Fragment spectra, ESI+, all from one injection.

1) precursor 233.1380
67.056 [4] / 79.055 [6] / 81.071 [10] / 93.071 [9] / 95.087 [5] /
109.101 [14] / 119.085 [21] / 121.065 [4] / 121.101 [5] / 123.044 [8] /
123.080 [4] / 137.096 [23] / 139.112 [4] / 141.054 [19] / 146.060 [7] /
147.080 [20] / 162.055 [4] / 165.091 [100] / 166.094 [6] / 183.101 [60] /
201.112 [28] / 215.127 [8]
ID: C11H21O5+; most likely C11H20O5 as [M+H]+. No structure assigned. (p = 0.95). It comes off at 2.4 min.
Peak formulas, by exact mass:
- 215.127: C11H19O4+
- 201.112: C10H17O4+
- 183.101: C10H15O3+
- 165.091: C10H13O2+
- 147.080: C10H11O+
- 137.096: C9H13O+
- 123.080: C8H11O+
- 123.044: C7H7O2+
- 119.085: C9H11+
- 109.101: C8H13+

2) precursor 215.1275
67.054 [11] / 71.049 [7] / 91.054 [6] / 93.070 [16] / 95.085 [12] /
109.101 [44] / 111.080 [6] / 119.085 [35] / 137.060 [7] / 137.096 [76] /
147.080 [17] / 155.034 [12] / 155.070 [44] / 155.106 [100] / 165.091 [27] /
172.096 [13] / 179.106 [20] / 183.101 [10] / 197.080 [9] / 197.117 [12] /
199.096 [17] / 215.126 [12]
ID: Ion formula C11H19O4+; adduct and structure open. (p = 0.99). It comes off at 2.5 min.
Peak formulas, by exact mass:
- 215.126: C11H19O4+ (precursor)
- 199.096: C10H15O4+
- 197.117: C11H17O3+
- 183.101: C10H15O3+
- 179.106: C11H15O2+
- 165.091: C10H13O2+
- 155.106: C9H15O2+
- 155.070: C8H11O3+
- 147.080: C10H11O+
- 137.096: C9H13O+
- 137.060: C8H9O2+
- 119.085: C9H11+
- 111.080: C7H11O+
- 109.101: C8H13+
- 95.085: C7H11+
- 93.070: C7H9+
- 91.054: C7H7+
- 71.049: C4H7O+
- 67.054: C5H7+

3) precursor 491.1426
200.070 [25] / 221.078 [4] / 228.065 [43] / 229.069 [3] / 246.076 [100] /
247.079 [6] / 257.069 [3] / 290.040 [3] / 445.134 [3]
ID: No confident match or formula. It comes off at 2.3 min.

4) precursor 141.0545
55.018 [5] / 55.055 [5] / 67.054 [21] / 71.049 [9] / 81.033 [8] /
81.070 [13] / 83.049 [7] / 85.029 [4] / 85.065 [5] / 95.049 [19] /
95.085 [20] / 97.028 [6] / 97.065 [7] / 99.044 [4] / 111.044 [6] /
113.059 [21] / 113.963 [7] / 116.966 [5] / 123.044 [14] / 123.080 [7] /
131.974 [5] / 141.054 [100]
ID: Ion formula C7H9O3+; adduct and structure open. (p = 1.00). It comes off at 2.4 min.
Peak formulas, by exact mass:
- 141.054: C7H9O3+ (precursor)
- 123.044: C7H7O2+
- 113.059: C6H9O2+
- 111.044: C6H7O2+
- 99.044: C5H7O2+
- 97.065: C6H9O+
- 97.028: C5H5O2+
- 95.049: C6H7O+
- 85.065: C5H9O+
- 85.029: C4H5O2+
- 83.049: C5H7O+
- 81.033: C5H5O+
- 71.049: C4H7O+
- 67.054: C5H7+
- 55.055: C4H7+
- 55.018: C3H3O+

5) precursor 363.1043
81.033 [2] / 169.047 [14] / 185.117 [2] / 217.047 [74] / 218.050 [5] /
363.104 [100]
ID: C16H20NaO8+; most likely C16H20O8 as [M+Na]+. No structure assigned. (p = 0.99). It comes off at 2.4 min.
Peak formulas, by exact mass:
- 363.104: C16H20NaO8+ (precursor)
- 217.047: C10H10NaO4+
- 169.047: C6H10NaO4+

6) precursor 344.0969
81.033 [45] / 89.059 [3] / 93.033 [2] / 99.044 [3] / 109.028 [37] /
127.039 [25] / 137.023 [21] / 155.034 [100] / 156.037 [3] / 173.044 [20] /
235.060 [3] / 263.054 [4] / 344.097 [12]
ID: Ion formula C14H18NO9+; adduct and structure open. (p = 0.98). It comes off at 2.4 min.
Peak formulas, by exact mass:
- 344.097: C14H18NO9+ (precursor)
- 173.044: C7H9O5+
- 155.034: C7H7O4+
- 137.023: C7H5O3+
- 127.039: C6H7O3+
- 109.028: C6H5O2+
- 81.033: C5H5O+

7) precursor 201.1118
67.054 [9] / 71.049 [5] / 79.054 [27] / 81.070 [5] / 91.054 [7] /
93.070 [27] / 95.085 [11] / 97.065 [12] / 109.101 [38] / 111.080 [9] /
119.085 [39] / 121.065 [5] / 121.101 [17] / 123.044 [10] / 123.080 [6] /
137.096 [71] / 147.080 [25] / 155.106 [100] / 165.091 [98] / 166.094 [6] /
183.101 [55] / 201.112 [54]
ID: Ion formula C10H17O4+; adduct and structure open. (p = 1.00). It comes off at 2.3 min.
Peak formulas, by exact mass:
- 201.112: C10H17O4+ (precursor)
- 183.101: C10H15O3+
- 165.091: C10H13O2+
- 155.106: C9H15O2+
- 147.080: C10H11O+
- 137.096: C9H13O+
- 123.080: C8H11O+
- 123.044: C7H7O2+
- 121.065: C8H9O+
- 119.085: C9H11+
- 111.080: C7H11O+
- 109.101: C8H13+
- 97.065: C6H9O+
- 95.085: C7H11+
- 93.070: C7H9+
- 91.054: C7H7+
- 81.070: C6H9+
- 79.054: C6H7+
- 71.049: C4H7O+
- 67.054: C5H7+

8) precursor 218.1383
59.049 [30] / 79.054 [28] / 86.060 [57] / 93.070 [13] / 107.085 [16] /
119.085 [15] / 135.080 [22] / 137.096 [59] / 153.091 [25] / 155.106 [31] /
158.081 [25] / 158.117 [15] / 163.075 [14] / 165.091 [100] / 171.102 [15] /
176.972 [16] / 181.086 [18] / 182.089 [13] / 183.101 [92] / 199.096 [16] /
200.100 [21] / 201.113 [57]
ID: Ion formula C10H20NO4+; adduct and structure open. (p = 1.00). It comes off at 2.5 min.
Peak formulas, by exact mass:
- 201.113: C10H17O4+
- 183.101: C10H15O3+
- 171.102: C9H15O3+
- 165.091: C10H13O2+
- 158.117: C8H16NO2+
- 158.081: C7H12NO3+
- 155.106: C9H15O2+
- 153.091: C9H13O2+
- 137.096: C9H13O+
- 135.080: C9H11O+
- 119.085: C9H11+
- 107.085: C8H11+
- 93.070: C7H9+
- 79.054: C6H7+
- 59.049: C3H7O+

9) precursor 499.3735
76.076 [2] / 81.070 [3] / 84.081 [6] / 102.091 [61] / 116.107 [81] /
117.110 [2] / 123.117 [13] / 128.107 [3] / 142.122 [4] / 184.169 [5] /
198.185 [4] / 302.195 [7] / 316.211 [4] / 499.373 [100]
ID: C27H51N2O6+; most likely C27H50N2O6 as [M+H]+. No structure assigned. (p = 0.97). It comes off at 2.5 min.
Peak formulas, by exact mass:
- 499.373: C27H51N2O6+ (precursor)
- 316.211: C16H30NO5+
- 302.195: C15H28NO5+
- 198.185: C12H24NO+
- 184.169: C11H22NO+
- 142.122: C8H16NO+
- 128.107: C7H14NO+
- 123.117: C9H15+
- 116.107: C6H14NO+
- 102.091: C5H12NO+
- 84.081: C5H10N+

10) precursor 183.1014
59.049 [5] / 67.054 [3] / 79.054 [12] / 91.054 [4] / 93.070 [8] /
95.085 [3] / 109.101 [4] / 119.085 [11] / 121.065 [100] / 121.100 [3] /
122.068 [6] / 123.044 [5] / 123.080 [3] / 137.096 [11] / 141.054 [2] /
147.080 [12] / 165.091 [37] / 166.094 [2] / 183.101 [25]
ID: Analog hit: 3-phenyllactic acid | O=C(O)C(O)Cc1ccccc1 | [M+H]+ | delta +16.0313 | +CH4. That gives C10H14O3 ([M+H]+). The formula is firmer than the structure. Possibly an in-source product of scan 8. It comes off at 2.4 min.
Peak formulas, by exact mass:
- 183.101: C10H15O3+ (precursor)
- 165.091: C10H13O2+
- 147.080: C10H11O+
- 137.096: C9H13O+
- 123.080: C8H11O+
- 121.065: C8H9O+
- 119.085: C9H11+
- 109.101: C8H13+
- 95.085: C7H11+
- 93.070: C7H9+
- 91.054: C7H7+
- 79.054: C6H7+
- 59.049: C3H7O+

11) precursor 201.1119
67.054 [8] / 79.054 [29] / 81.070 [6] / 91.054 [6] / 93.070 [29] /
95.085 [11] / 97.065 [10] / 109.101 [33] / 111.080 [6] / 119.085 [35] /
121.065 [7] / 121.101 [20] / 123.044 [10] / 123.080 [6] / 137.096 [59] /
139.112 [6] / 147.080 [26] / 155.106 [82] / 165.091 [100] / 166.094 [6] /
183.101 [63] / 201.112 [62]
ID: Ion formula C10H17O4+; adduct and structure open. (p = 1.00). It comes off at 2.5 min.
Peak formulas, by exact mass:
- 201.112: C10H17O4+ (precursor)
- 183.101: C10H15O3+
- 165.091: C10H13O2+
- 155.106: C9H15O2+
- 147.080: C10H11O+
- 139.112: C9H15O+
- 137.096: C9H13O+
- 123.080: C8H11O+
- 123.044: C7H7O2+
- 121.065: C8H9O+
- 119.085: C9H11+
- 111.080: C7H11O+
- 109.101: C8H13+
- 97.065: C6H9O+
- 95.085: C7H11+
- 93.070: C7H9+
- 91.054: C7H7+
- 81.070: C6H9+
- 79.054: C6H7+
- 67.054: C5H7+

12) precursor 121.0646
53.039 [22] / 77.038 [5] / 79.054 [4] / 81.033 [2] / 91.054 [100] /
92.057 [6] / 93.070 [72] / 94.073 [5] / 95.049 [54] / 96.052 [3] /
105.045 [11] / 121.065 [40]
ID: Ion formula C8H9O+; adduct and structure open. Class: Benzene and substituted derivatives. (p = 1.00). It comes off at 2.4 min.
Peak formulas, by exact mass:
- 121.065: C8H9O+ (precursor)
- 95.049: C6H7O+
- 93.070: C7H9+
- 91.054: C7H7+
- 79.054: C6H7+
- 77.038: C6H5+
- 53.039: C4H5+

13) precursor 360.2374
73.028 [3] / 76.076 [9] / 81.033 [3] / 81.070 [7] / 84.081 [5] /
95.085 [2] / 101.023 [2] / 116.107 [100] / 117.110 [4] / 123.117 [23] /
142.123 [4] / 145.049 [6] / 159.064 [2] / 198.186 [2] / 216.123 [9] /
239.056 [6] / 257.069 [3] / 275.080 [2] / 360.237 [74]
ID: C18H34NO6+; most likely C18H33NO6 as [M+H]+. No structure assigned. (p = 0.94). It comes off at 2.3 min.
Peak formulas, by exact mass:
- 360.237: C18H34NO6+ (precursor)
- 216.123: C10H18NO4+
- 145.049: C6H9O4+
- 123.117: C9H15+
- 116.107: C6H14NO+
- 84.081: C5H10N+
- 81.070: C6H9+
- 76.076: C3H10NO+

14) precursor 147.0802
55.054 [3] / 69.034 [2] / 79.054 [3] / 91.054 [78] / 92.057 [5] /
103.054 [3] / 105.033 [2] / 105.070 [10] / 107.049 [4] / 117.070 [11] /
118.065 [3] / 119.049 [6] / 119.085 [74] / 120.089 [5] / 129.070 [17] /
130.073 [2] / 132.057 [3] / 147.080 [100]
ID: Ion formula C10H11O+; adduct and structure open. (p = 1.00). It comes off at 2.3 min.
Peak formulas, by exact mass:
- 147.080: C10H11O+ (precursor)
- 129.070: C10H9+
- 119.085: C9H11+
- 119.049: C8H7O+
- 117.070: C9H9+
- 107.049: C7H7O+
- 105.070: C8H9+
- 103.054: C8H7+
- 91.054: C7H7+

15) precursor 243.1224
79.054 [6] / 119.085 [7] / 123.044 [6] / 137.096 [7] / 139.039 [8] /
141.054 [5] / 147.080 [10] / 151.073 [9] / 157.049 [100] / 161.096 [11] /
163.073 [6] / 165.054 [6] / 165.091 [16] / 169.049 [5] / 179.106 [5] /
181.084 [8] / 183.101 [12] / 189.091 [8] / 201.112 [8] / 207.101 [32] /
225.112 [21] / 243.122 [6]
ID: Ion formula C12H19O5+; adduct and structure open. (p = 1.00). It comes off at 2.4 min.
Peak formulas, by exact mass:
- 243.122: C12H19O5+ (precursor)
- 225.112: C12H17O4+
- 207.101: C12H15O3+
- 201.112: C10H17O4+
- 189.091: C12H13O2+
- 183.101: C10H15O3+
- 179.106: C11H15O2+
- 169.049: C8H9O4+
- 165.091: C10H13O2+
- 165.054: C9H9O3+
- 161.096: C11H13O+
- 157.049: C7H9O4+
- 147.080: C10H11O+
- 141.054: C7H9O3+
- 139.039: C7H7O3+
- 137.096: C9H13O+
- 123.044: C7H7O2+
- 119.085: C9H11+
- 79.054: C6H7+

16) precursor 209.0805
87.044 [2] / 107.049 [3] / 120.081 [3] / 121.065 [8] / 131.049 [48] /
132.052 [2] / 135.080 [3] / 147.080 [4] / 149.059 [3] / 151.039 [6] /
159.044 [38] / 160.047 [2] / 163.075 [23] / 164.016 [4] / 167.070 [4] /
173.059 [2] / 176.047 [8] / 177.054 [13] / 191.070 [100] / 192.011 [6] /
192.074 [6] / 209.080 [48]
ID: C11H13O4+; most likely C11H12O4 as [M+H]+. No structure assigned. (p = 0.97). It comes off at 2.3 min.
Peak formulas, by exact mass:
- 209.080: C11H13O4+ (precursor)
- 191.070: C11H11O3+
- 177.054: C10H9O3+
- 167.070: C9H11O3+
- 163.075: C10H11O2+
- 159.044: C10H7O2+
- 151.039: C8H7O3+
- 131.049: C9H7O+
- 121.065: C8H9O+

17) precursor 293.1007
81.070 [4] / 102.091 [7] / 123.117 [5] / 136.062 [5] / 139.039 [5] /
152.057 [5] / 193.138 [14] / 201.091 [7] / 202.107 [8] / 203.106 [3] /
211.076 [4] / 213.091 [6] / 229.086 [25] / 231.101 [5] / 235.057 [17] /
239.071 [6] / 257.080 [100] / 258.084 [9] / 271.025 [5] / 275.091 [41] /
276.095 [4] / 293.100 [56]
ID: [M+H]+ of C15H16O6. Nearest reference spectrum Altenuene, COc1cc(O)c2c(c1)C1=CC(O)C(O)CC1(C)OC2=O; the fit is partial, so an isomer is as likely. It comes off at 2.5 min.
Peak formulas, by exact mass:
- 293.100: C15H17O6+ (precursor)
- 275.091: C15H15O5+
- 257.080: C15H13O4+
- 239.071: C15H11O3+
- 231.101: C14H15O3+
- 229.086: C14H13O3+
- 213.091: C14H13O2+
- 203.106: C13H15O2+

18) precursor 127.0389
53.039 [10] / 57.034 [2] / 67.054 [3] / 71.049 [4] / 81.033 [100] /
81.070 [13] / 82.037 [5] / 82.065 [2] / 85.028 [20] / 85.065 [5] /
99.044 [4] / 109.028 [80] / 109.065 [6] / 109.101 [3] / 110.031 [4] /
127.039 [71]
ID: Ion formula C6H7O3+; adduct and structure open. (p = 1.00). It comes off at 2.4 min.
Peak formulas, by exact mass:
- 127.039: C6H7O3+ (precursor)
- 109.028: C6H5O2+
- 99.044: C5H7O2+
- 85.028: C4H5O2+
- 81.033: C5H5O+
- 71.049: C4H7O+
- 53.039: C4H5+

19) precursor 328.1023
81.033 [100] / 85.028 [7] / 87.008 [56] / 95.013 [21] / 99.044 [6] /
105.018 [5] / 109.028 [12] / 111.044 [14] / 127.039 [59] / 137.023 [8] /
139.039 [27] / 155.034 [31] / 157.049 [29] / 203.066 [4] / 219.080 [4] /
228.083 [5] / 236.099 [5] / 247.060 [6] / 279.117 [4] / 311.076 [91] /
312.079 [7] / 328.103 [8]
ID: C14H18NO8+; most likely C14H14O8 as [M+NH4]+. No structure assigned. (p = 0.97). It comes off at 2.5 min.
Peak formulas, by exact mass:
- 328.103: C14H18NO8+ (precursor)
- 311.076: C14H15O8+
- 247.060: C13H11O5+
- 157.049: C7H9O4+
- 155.034: C7H7O4+
- 139.039: C7H7O3+
- 137.023: C7H5O3+
- 127.039: C6H7O3+
- 111.044: C6H7O2+
- 109.028: C6H5O2+
- 105.018: C3H5O4+
- 99.044: C5H7O2+
- 95.013: C5H3O2+
- 87.008: C3H3O3+
- 85.028: C4H5O2+
- 81.033: C5H5O+

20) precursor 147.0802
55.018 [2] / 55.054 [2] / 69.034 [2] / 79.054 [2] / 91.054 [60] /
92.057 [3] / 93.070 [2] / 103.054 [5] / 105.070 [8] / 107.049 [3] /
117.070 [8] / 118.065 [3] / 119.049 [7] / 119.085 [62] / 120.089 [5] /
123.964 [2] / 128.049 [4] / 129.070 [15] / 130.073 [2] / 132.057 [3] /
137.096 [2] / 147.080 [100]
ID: Ion formula C10H11O+; adduct and structure open. (p = 1.00). It comes off at 2.5 min.
Peak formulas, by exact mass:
- 147.080: C10H11O+ (precursor)
- 129.070: C10H9+
- 119.085: C9H11+
- 119.049: C8H7O+
- 117.070: C9H9+
- 107.049: C7H7O+
- 105.070: C8H9+
- 103.054: C8H7+
- 91.054: C7H7+

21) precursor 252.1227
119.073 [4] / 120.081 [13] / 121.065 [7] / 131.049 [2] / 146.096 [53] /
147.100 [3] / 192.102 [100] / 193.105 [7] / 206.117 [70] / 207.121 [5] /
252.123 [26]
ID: C13H18NO4+; most likely C13H17NO4 as [M+H]+. No structure assigned. Class: Carboxylic acids and derivatives. (p = 0.98). It comes off at 2.4 min.
Chance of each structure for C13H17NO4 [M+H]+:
- COC(=O)C(C)NC(Cc1ccccc1)C(=O)O (in silico), p=0.10
- 1-methyl hydrogen 3-phenyl-2(s),2'(s)-iminodipropionate, COC(=O)C(Cc1ccccc1)NC(C)C(=O)O, p=0.08
- CC(CC(=O)O)NC(Cc1ccccc1)C(=O)O (in silico), p=0.04
- other, p=0.78
Peak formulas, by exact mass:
- 252.123: C13H18NO4+ (precursor)
- 206.117: C12H16NO2+
- 192.102: C11H14NO2+
- 146.096: C10H12N+
- 121.065: C8H9O+
- 120.081: C8H10N+

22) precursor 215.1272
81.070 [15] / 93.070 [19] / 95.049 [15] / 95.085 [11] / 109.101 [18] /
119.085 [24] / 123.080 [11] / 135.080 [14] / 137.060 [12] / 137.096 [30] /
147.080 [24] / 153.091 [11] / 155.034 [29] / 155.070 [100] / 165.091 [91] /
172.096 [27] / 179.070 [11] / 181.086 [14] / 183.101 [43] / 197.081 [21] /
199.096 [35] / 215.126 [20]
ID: C11H19O4+; most likely C11H18O4 as [M+H]+. No structure assigned. (p = 0.93). It comes off at 2.4 min.
Peak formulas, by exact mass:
- 215.126: C11H19O4+ (precursor)
- 199.096: C10H15O4+
- 183.101: C10H15O3+
- 181.086: C10H13O3+
- 165.091: C10H13O2+
- 155.070: C8H11O3+
- 153.091: C9H13O2+
- 147.080: C10H11O+
- 137.096: C9H13O+
- 137.060: C8H9O2+
- 135.080: C9H11O+
- 123.080: C8H11O+
- 119.085: C9H11+
- 109.101: C8H13+
- 95.085: C7H11+
- 95.049: C6H7O+
- 93.070: C7H9+
- 81.070: C6H9+

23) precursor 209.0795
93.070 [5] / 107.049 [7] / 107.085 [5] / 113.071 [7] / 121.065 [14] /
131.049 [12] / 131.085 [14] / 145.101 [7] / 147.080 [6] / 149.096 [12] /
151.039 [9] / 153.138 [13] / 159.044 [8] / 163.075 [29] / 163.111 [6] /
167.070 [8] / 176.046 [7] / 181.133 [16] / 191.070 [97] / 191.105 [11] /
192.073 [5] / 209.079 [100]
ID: C11H13O4+; most likely C11H12O4 as [M+H]+. No structure assigned. (p = 0.95). It comes off at 2.5 min.
Peak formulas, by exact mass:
- 209.079: C11H13O4+ (precursor)
- 191.070: C11H11O3+
- 167.070: C9H11O3+
- 163.075: C10H11O2+
- 159.044: C10H7O2+
- 151.039: C8H7O3+
- 147.080: C10H11O+
- 131.085: C10H11+
- 131.049: C9H7O+
- 121.065: C8H9O+
- 107.085: C8H11+
- 107.049: C7H7O+
- 93.070: C7H9+

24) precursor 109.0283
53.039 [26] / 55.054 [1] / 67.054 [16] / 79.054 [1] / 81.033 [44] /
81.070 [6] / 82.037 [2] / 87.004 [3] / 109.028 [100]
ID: Ion formula C6H5O2+; adduct and structure open. (p = 1.00). It comes off at 2.3 min.
Chance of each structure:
- 1,4-benzoquinone, O=C1C=CC(=O)C=C1 as [M+H]+, p=0.27
- 5-Hydroxymethyl-2-furancarboxaldehyde, O=Cc1ccc(CO)o1 as [M+H-H2O]+, p=0.10
- 1,2-Benzoquinone, O=C1C=CC=CC1=O as [M+H]+, p=0.06
- other, p=0.57
Peak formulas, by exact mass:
- 109.028: C6H5O2+ (precursor)
- 81.033: C5H5O+
- 53.039: C4H5+

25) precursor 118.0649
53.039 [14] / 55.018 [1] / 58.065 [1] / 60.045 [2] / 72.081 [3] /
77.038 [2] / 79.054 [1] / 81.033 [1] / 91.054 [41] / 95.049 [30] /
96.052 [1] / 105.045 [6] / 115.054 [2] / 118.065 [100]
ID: Ion formula C8H8N+; adduct and structure open. (p = 1.00). It comes off at 2.3 min.
Peak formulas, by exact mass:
- 118.065: C8H8N+ (precursor)
- 91.054: C7H7+
- 77.038: C6H5+
- 53.039: C4H5+

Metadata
Source: Alternaria
MS platform: Q Exactive
Sample: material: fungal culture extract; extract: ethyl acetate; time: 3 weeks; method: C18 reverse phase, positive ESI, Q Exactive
Dataset: Chemical and Genetic Fungal Diversity
Keywords: LCMS, ALTERNARIA
